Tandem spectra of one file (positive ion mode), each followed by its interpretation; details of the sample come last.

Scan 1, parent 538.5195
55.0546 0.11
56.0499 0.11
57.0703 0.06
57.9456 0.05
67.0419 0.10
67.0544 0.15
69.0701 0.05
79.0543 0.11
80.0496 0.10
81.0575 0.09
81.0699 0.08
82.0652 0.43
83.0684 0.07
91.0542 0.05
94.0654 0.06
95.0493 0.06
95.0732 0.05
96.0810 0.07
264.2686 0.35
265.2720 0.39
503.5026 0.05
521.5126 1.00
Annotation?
ceramide; Cer 18:1;O2/16:0; C34H67NO3; [M+H]+. tR 0.9 min. Collision energy 53.
Peak assignments: m/z 264.2686 C18H34N+; m/z 96.0810 C6H10N+; m/z 95.0493 C6H7O+; m/z 94.0654 C6H8N+; m/z 91.0542 C7H7+; m/z 82.0652 C5H8N+; m/z 81.0699 C6H9+; m/z 80.0496 C5H6N+; m/z 79.0543 C6H7+; m/z 69.0701 C5H9+; m/z 67.0544 C5H7+; m/z 57.0703 C4H9+; m/z 56.0499 C3H6N+; m/z 55.0546 C4H7+

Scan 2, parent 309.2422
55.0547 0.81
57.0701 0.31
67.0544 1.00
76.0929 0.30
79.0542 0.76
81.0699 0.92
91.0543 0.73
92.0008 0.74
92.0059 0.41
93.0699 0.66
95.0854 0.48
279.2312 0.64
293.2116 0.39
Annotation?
The ion is C19H33O3+. Estimated probability 0.97. tR 0.9 min. Collision energy 53.
Peak assignments: m/z 293.2116 C18H29O3+ loss of CH4; m/z 279.2312 C18H31O2+ loss of CH2O; m/z 95.0854 C7H11+; m/z 93.0699 C7H9+; m/z 91.0543 C7H7+; m/z 81.0699 C6H9+; m/z 79.0542 C6H7+; m/z 67.0544 C5H7+; m/z 57.0701 C4H9+; m/z 55.0547 C4H7+

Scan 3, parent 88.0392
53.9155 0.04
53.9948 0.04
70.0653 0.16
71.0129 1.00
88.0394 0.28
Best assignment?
The ion is C3H6NO2+. Estimated probability 1.00. tR 0.8 min. Collision energy 53.
Peak assignments: m/z 88.0394 C3H6NO2+ (precursor); m/z 71.0129 C3H3O2+ loss of NH3

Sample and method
Sample origin: Mus musculus
Mass spectrometer: Thermo Q Exactive Orbitrap
Preparation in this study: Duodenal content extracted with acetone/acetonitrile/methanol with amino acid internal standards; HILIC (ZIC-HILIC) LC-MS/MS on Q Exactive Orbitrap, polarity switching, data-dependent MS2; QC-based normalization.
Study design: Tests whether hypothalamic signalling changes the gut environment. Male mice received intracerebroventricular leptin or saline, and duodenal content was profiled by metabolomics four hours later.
Material: duodenum intestinal content
Time: 4 h after injection
Treatment: vehicle (saline)
Run details: sample source: Intestinal content
Study: Rapid modulation of gut microbiota composition by hypothalamic circuits in mice
Repository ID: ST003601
